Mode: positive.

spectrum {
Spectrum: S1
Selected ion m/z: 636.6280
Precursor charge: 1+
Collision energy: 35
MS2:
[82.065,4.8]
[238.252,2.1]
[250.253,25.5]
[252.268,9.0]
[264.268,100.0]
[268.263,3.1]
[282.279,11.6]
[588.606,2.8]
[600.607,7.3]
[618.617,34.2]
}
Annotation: Lipid: Cer 18:1;O2/23:0 (C41H81NO3, [M+H]+). RT 10.3 min.
Annotated peaks: 618.617 C41H80NO2+; 600.607 C41H78NO+; 282.279 C18H36NO+; 264.268 C18H34N+; 252.268 C17H34N+; 250.253 C17H32N+; 82.065 C5H8N+

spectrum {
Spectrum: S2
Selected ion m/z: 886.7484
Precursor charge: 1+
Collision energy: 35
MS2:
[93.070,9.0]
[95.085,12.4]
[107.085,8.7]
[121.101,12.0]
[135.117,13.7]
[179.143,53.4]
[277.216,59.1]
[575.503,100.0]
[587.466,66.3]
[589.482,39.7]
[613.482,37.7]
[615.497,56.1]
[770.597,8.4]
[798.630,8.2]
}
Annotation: Best ion formula, uncertain: C55H100NO7+. RT 10.2 min.
Annotated peaks: 615.497 C39H67O5+; 613.482 C39H65O5+; 589.482 C37H65O5+; 587.466 C37H63O5+; 575.503 C37H67O4+; 277.216 C18H29O2+; 179.143 C12H19O+; 135.117 C10H15+; 121.101 C9H13+; 107.085 C8H11+; 95.085 C7H11+; 93.070 C7H9+

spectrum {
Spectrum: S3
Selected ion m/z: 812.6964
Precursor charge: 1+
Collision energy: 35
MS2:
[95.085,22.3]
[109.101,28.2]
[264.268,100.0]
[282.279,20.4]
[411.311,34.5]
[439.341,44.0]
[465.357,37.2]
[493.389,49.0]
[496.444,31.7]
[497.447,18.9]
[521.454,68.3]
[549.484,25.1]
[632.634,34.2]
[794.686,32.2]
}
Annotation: Lipid: HexCer 18:1;O2/24:0 (C48H93NO8, [M+H]+). Double-bond positions are not determined. RT 9.9 min.
Annotated peaks: 794.686 C48H92NO7+; 632.634 C42H82NO2+; 521.454 C33H61O4+; 439.341 C26H47O5+; 411.311 C24H43O5+; 282.279 C18H36NO+; 264.268 C18H34N+; 109.101 C8H13+; 95.085 C7H11+

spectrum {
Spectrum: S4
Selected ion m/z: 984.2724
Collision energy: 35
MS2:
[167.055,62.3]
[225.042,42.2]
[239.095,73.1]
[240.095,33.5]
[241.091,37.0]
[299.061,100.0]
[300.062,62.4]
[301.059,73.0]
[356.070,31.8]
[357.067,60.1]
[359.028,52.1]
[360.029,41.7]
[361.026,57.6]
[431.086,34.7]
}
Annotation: Unassigned. RT 10.2 min.

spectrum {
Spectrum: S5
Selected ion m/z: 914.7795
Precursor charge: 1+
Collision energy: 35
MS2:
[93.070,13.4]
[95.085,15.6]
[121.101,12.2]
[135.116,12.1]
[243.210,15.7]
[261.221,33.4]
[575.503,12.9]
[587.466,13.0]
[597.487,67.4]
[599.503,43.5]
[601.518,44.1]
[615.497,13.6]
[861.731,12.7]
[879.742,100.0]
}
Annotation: Ion C57H104NO7+, likely [M+NH4]+ of C57H100O7; structure open. Likely class: Glycerolipids. Confidence 0.96. RT 10.2 min.
Annotated peaks: 879.742 C57H99O6+; 861.731 C57H97O5+; 615.497 C39H67O5+; 601.518 C39H69O4+; 599.503 C39H67O4+; 597.487 C39H65O4+; 587.466 C37H63O5+; 575.503 C37H67O4+; 261.221 C18H29O+; 243.210 C18H27+; 135.116 C10H15+; 121.101 C9H13+; 95.085 C7H11+; 93.070 C7H9+

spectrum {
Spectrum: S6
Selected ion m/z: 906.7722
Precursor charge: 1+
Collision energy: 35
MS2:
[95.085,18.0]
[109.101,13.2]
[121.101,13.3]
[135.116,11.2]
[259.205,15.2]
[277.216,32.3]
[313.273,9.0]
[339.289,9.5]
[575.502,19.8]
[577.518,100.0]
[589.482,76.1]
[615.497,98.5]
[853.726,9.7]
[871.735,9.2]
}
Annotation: Level 3: C55H100O8 | [M+NH4]+ | TG 52:3;O2 or isomer. Sum composition; the individual chains are not resolved. Compound class: triacylglycerol. RT 9.8 min.
Annotated peaks: 589.482 C37H65O5+; 577.518 C37H69O4+; 575.502 C37H67O4+; 339.289 C21H39O3+; 313.273 C19H37O3+; 277.216 C18H29O2+; 259.205 C18H27O+; 135.116 C10H15+

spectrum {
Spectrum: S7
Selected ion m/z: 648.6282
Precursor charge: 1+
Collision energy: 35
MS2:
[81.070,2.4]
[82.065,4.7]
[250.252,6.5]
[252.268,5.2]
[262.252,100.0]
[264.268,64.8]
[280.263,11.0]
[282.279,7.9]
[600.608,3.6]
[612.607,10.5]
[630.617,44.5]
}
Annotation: Lipid: Cer 42:2;O2 (C42H81NO3, [M+H]+). Sum composition; the individual chains are not resolved. RT 10.0 min.
Annotated peaks: 630.617 C42H80NO2+; 612.607 C42H78NO+; 282.279 C18H36NO+; 280.263 C18H34NO+; 264.268 C18H34N+; 262.252 C18H32N+; 252.268 C17H34N+; 250.252 C17H32N+; 82.065 C5H8N+

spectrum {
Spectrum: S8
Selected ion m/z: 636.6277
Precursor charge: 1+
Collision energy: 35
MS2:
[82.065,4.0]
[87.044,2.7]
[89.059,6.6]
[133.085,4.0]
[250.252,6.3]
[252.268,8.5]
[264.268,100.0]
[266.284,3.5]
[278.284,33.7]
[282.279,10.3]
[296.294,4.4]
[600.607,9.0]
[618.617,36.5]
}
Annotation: Lipid: Cer 41:1;O2 (C41H81NO3, [M+H]+). Only the total of carbons and double bonds is known. RT 10.1 min.
Annotated peaks: 618.617 C41H80NO2+; 600.607 C41H78NO+; 296.294 C19H38NO+; 282.279 C18H36NO+; 278.284 C19H36N+; 264.268 C18H34N+; 252.268 C17H34N+; 250.252 C17H32N+; 82.065 C5H8N+

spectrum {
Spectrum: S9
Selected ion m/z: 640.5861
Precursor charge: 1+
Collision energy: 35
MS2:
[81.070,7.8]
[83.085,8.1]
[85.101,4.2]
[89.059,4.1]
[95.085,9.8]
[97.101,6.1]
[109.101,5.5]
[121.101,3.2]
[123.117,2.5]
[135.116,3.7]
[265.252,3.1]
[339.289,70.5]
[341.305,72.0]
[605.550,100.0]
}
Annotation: Fragments are those of a diacylglycerol. Mass fits DG 18:0_18:1, C39H74O5, as [M+NH4]+. Chain lengths come from the fragments; sn-positions and double-bond positions are open. RT 9.8 min.
Annotated peaks: 605.550 C39H73O4+; 341.305 C21H41O3+; 339.289 C21H39O3+; 109.101 C8H13+; 97.101 C7H13+; 95.085 C7H11+; 85.101 C6H13+; 83.085 C6H11+; 81.070 C6H9+

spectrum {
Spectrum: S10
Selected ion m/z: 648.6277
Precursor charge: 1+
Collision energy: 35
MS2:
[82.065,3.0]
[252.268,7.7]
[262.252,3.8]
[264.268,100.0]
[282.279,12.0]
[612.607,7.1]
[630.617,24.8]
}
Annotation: Level 3: Cer 18:1;O2/24:1 | C42H81NO3 | [M+H]+. Double-bond positions are not determined. RT 9.9 min.
Annotated peaks: 630.617 C42H80NO2+; 612.607 C42H78NO+; 282.279 C18H36NO+; 264.268 C18H34N+; 252.268 C17H34N+

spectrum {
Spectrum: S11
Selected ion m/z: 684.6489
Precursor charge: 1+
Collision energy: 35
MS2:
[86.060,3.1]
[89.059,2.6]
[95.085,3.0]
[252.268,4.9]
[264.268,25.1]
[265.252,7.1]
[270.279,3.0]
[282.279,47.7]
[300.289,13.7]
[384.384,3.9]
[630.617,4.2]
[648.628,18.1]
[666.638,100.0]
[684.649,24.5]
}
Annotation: Ion formula C42H86NO5+; adduct and structure open. Confidence 1.00. RT 9.9 min.
Annotated peaks: 684.649 C42H86NO5+ (precursor); 666.638 C42H84NO4+; 648.628 C42H82NO3+; 630.617 C42H80NO2+; 300.289 C18H38NO2+; 282.279 C18H36NO+; 265.252 C18H33O+; 264.268 C18H34N+; 252.268 C17H34N+

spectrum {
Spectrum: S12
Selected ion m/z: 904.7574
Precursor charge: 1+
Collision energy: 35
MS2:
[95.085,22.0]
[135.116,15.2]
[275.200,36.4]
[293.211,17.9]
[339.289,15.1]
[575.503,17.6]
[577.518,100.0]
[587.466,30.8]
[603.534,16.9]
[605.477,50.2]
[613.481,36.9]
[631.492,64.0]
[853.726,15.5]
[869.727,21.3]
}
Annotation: Best ion formula, uncertain: C55H102NO8+. RT 10.3 min.
Annotated peaks: 631.492 C39H67O6+; 605.477 C37H65O6+; 603.534 C39H71O4+; 587.466 C37H63O5+; 577.518 C37H69O4+; 575.503 C37H67O4+; 339.289 C21H39O3+; 293.211 C18H29O3+; 275.200 C18H27O2+; 135.116 C10H15+; 95.085 C7H11+

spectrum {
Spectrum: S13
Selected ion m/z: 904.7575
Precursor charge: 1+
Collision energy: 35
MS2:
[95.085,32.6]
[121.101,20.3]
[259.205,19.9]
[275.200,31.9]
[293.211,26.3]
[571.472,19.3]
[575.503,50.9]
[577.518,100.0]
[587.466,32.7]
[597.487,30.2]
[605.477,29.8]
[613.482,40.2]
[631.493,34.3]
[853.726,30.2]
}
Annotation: C55H98O8, [M+NH4]+: TG 52:4;O2 or an isomer (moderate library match). Class: triacylglycerol. RT 10.2 min.
Annotated peaks: 631.493 C39H67O6+; 605.477 C37H65O6+; 587.466 C37H63O5+; 577.518 C37H69O4+; 571.472 C37H63O4+; 293.211 C18H29O3+; 275.200 C18H27O2+; 259.205 C18H27O+

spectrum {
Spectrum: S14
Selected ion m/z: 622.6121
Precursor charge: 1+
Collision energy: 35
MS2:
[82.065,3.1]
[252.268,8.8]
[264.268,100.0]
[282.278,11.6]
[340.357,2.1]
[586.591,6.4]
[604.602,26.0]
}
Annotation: Cer 18:1;O2/22:0, C40H79NO3, [M+H]+; ceramide by its class-specific fragments. Double-bond positions are not determined. RT 9.9 min.
Annotated peaks: 604.602 C40H78NO2+; 586.591 C40H76NO+; 282.278 C18H36NO+; 264.268 C18H34N+; 252.268 C17H34N+

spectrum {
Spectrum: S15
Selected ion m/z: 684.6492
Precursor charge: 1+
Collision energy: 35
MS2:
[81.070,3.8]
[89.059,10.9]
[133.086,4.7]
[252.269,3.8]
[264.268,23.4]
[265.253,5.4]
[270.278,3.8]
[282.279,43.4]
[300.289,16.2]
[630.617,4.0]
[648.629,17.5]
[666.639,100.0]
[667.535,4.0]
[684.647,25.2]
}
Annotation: Ion C42H86NO5+, likely [M+H]+ of C42H85NO5; structure open. Confidence 0.96. RT 10.0 min.
Annotated peaks: 684.647 C42H86NO5+ (precursor); 666.639 C42H84NO4+; 648.629 C42H82NO3+; 630.617 C42H80NO2+; 300.289 C18H38NO2+; 282.279 C18H36NO+; 265.253 C18H33O+; 264.268 C18H34N+

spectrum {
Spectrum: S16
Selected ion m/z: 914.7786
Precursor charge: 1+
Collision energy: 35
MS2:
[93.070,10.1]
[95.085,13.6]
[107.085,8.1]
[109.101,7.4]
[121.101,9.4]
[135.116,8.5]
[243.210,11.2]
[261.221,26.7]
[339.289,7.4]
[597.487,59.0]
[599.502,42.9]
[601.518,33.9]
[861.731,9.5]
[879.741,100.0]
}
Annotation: Ion C57H104NO7+, likely [M+NH4]+ of C57H100O7; structure open. Likely class: Glycerolipids. Confidence 0.96. RT 10.1 min.
Annotated peaks: 879.741 C57H99O6+; 861.731 C57H97O5+; 601.518 C39H69O4+; 599.502 C39H67O4+; 597.487 C39H65O4+; 339.289 C21H39O3+; 261.221 C18H29O+; 243.210 C18H27+; 135.116 C10H15+; 121.101 C9H13+; 109.101 C8H13+; 107.085 C8H11+; 95.085 C7H11+; 93.070 C7H9+

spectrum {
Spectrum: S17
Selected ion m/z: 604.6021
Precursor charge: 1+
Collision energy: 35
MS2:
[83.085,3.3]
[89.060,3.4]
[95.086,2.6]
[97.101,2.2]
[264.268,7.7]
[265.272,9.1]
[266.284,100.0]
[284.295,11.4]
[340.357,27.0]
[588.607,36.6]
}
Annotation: Ion formula C40H78NO2+; adduct and structure open. Confidence 0.93. RT 10.0 min.
Annotated peaks: 340.357 C22H46NO+; 284.295 C18H38NO+; 266.284 C18H36N+; 264.268 C18H34N+

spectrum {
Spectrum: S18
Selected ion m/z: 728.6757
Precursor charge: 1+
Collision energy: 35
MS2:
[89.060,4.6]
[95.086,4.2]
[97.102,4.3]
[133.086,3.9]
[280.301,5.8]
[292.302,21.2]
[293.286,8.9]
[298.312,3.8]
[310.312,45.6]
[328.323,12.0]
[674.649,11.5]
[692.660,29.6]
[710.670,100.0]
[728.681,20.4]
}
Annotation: No annotation. RT 10.0 min.

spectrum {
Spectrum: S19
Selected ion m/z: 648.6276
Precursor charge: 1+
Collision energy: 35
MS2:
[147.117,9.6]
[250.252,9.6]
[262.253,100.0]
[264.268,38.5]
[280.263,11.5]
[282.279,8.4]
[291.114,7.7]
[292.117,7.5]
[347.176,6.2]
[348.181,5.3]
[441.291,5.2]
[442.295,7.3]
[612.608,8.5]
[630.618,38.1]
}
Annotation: Ion C42H82NO3+, likely [M+H]+ of C42H81NO3; structure open. Confidence 0.94. RT 10.1 min.
Annotated peaks: 630.618 C42H80NO2+; 612.608 C42H78NO+; 282.279 C18H36NO+; 280.263 C18H34NO+; 264.268 C18H34N+; 262.253 C18H32N+; 250.252 C17H32N+; 147.117 C11H15+

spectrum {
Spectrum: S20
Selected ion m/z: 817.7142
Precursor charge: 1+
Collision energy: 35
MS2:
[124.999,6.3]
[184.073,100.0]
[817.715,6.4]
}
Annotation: sphingomyelin; SM 42:0;O2; C47H97N2O6P; [M+H]+. RT 9.9 min.
Annotated peaks: 817.715 C47H98N2O6P+ (precursor); 184.073 C5H15NO4P+; 124.999 C2H6O4P+

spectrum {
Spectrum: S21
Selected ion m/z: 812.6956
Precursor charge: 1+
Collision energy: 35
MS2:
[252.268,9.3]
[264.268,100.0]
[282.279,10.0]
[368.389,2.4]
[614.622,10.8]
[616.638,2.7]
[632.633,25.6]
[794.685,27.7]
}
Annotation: Lipid: HexCer 18:1;O2/24:0 (C48H93NO8, [M+H]+). Double-bond positions are not determined. RT 9.9 min.
Annotated peaks: 794.685 C48H92NO7+; 632.633 C42H82NO2+; 614.622 C42H80NO+; 282.279 C18H36NO+; 264.268 C18H34N+; 252.268 C17H34N+

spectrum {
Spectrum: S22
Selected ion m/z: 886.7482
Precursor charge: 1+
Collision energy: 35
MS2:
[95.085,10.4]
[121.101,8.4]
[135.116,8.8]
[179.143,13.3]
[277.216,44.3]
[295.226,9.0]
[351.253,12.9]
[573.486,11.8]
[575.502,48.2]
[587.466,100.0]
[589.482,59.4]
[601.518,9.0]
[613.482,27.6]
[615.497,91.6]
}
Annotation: Best ion formula, uncertain: C55H100NO7+. RT 10.1 min.
Annotated peaks: 615.497 C39H67O5+; 613.482 C39H65O5+; 601.518 C39H69O4+; 589.482 C37H65O5+; 587.466 C37H63O5+; 575.502 C37H67O4+; 573.486 C37H65O4+; 351.253 C21H35O4+; 295.226 C18H31O3+; 277.216 C18H29O2+; 179.143 C12H19O+; 135.116 C10H15+; 121.101 C9H13+; 95.085 C7H11+

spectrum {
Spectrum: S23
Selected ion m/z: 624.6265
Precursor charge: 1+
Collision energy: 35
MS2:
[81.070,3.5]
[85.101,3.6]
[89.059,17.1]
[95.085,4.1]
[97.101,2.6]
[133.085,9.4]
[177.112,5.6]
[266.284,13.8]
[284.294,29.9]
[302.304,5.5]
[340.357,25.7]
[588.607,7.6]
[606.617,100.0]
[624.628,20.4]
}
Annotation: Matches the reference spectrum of Cer 40:0;O2: C40H81NO3, ion [M+H]+. Sum composition; the individual chains are not resolved. Belongs to ceramide. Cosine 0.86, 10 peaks. RT 10.1 min.
Annotated peaks: 624.628 C40H82NO3+ (precursor); 606.617 C40H80NO2+; 588.607 C40H78NO+; 340.357 C22H46NO+; 302.304 C18H40NO2+; 284.294 C18H38NO+; 266.284 C18H36N+; 97.101 C7H13+; 95.085 C7H11+

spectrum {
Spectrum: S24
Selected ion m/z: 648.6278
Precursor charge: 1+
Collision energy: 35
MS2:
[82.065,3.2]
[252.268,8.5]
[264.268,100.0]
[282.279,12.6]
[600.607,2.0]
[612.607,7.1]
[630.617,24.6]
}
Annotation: ceramide; Cer 18:1;O2/24:1; C42H81NO3; [M+H]+. Double-bond positions are not determined. RT 9.8 min.
Annotated peaks: 630.617 C42H80NO2+; 612.607 C42H78NO+; 282.279 C18H36NO+; 264.268 C18H34N+; 252.268 C17H34N+

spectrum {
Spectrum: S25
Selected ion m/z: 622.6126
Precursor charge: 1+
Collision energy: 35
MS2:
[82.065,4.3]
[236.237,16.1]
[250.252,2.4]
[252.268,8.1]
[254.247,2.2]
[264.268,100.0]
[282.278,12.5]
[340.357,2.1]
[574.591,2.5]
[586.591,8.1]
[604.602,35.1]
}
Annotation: Level 3: Cer 18:1;O2/22:0 | C40H79NO3 | [M+H]+. RT 10.0 min.
Annotated peaks: 604.602 C40H78NO2+; 586.591 C40H76NO+; 282.278 C18H36NO+; 264.268 C18H34N+; 252.268 C17H34N+; 236.237 C16H30N+; 82.065 C5H8N+

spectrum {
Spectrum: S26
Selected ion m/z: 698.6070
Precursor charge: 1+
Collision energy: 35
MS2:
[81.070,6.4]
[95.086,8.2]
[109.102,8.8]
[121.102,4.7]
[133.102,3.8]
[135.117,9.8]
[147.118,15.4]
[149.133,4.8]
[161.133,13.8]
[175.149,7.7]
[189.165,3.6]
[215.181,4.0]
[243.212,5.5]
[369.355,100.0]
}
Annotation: No annotation. RT 9.8 min.

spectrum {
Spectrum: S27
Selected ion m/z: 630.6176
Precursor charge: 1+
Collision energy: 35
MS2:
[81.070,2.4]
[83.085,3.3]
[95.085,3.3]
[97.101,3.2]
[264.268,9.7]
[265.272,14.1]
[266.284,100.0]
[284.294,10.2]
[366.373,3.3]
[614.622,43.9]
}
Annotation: Ion formula C42H80NO2+; adduct and structure open. Confidence 0.94. RT 9.8 min.
Annotated peaks: 284.294 C18H38NO+; 266.284 C18H36N+; 264.268 C18H34N+

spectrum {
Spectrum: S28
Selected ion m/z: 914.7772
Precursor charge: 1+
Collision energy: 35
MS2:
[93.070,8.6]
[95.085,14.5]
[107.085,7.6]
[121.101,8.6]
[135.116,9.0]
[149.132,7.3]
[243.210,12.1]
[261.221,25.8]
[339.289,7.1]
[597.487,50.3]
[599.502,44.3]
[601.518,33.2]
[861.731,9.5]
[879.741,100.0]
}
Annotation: Ion C57H104NO7+, likely [M+NH4]+ of C57H100O7; structure open. Likely class: Glycerolipids. Confidence 0.96. RT 10.0 min.
Annotated peaks: 879.741 C57H99O6+; 861.731 C57H97O5+; 601.518 C39H69O4+; 599.502 C39H67O4+; 597.487 C39H65O4+; 339.289 C21H39O3+; 261.221 C18H29O+; 243.210 C18H27+; 149.132 C11H17+; 135.116 C10H15+; 121.101 C9H13+; 107.085 C8H11+; 95.085 C7H11+; 93.070 C7H9+

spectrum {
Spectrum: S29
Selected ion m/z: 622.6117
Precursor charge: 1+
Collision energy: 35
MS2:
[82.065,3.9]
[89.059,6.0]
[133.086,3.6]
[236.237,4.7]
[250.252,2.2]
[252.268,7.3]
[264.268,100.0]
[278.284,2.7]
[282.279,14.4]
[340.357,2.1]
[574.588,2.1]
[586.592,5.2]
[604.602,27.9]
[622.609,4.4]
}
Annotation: Fragments are those of a ceramide. Mass fits Cer 18:1;O2/22:0, C40H79NO3, as [M+H]+. RT 9.8 min.
Annotated peaks: 622.609 C40H80NO3+ (precursor); 604.602 C40H78NO2+; 586.592 C40H76NO+; 282.279 C18H36NO+; 264.268 C18H34N+; 252.268 C17H34N+; 236.237 C16H30N+

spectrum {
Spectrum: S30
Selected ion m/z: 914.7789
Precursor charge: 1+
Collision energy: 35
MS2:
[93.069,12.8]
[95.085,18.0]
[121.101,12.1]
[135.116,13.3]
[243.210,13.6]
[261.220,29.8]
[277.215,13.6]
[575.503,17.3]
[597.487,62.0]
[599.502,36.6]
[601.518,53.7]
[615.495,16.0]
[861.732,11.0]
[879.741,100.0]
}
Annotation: Ion C57H104NO7+, likely [M+NH4]+ of C57H100O7; structure open. Likely class: Glycerolipids. Confidence 0.96. RT 10.2 min.
Annotated peaks: 879.741 C57H99O6+; 861.732 C57H97O5+; 615.495 C39H67O5+; 601.518 C39H69O4+; 599.502 C39H67O4+; 597.487 C39H65O4+; 575.503 C37H67O4+; 277.215 C18H29O2+; 261.220 C18H29O+; 243.210 C18H27+; 135.116 C10H15+; 121.101 C9H13+; 95.085 C7H11+; 93.069 C7H9+

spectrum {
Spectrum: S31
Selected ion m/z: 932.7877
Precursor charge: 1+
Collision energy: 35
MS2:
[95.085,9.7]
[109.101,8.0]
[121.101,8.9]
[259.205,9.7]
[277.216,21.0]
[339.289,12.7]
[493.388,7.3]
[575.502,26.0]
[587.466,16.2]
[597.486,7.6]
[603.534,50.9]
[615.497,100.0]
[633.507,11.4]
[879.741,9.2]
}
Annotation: Best ion formula, uncertain: C57H106NO8+. RT 9.9 min.
Annotated peaks: 879.741 C57H99O6+; 633.507 C39H69O6+; 615.497 C39H67O5+; 603.534 C39H71O4+; 587.466 C37H63O5+; 575.502 C37H67O4+; 493.388 C30H53O5+; 339.289 C21H39O3+; 277.216 C18H29O2+; 259.205 C18H27O+; 121.101 C9H13+; 109.101 C8H13+; 95.085 C7H11+

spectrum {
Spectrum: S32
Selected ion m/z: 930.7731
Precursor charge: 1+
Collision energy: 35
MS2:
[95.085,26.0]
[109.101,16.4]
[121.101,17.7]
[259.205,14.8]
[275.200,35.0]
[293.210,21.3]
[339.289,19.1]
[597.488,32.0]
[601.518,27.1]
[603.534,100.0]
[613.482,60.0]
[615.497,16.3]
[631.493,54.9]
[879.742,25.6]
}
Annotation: Best ion formula, uncertain: C57H104NO8+. RT 10.3 min.
Annotated peaks: 631.493 C39H67O6+; 615.497 C39H67O5+; 613.482 C39H65O5+; 603.534 C39H71O4+; 601.518 C39H69O4+; 597.488 C39H65O4+; 339.289 C21H39O3+; 293.210 C18H29O3+; 275.200 C18H27O2+; 259.205 C18H27O+; 121.101 C9H13+; 109.101 C8H13+; 95.085 C7H11+

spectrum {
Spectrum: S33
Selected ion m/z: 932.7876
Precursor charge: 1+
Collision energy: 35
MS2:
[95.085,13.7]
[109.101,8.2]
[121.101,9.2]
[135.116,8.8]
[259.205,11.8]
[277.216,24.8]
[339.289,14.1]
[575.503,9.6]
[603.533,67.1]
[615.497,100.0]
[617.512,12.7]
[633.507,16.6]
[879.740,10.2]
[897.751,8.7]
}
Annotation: Best ion formula, uncertain: C57H106NO8+. RT 9.9 min.
Annotated peaks: 897.751 C57H101O7+; 879.740 C57H99O6+; 633.507 C39H69O6+; 617.512 C39H69O5+; 615.497 C39H67O5+; 603.533 C39H71O4+; 575.503 C37H67O4+; 339.289 C21H39O3+; 277.216 C18H29O2+; 259.205 C18H27O+; 135.116 C10H15+; 121.101 C9H13+; 109.101 C8H13+; 95.085 C7H11+

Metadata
Acquired on: Obitrap ID-X Tribrid
Run details: run type: pooled QC; method: reversed-phase C18, positive ESI, lipidomics; material: Bone
Study: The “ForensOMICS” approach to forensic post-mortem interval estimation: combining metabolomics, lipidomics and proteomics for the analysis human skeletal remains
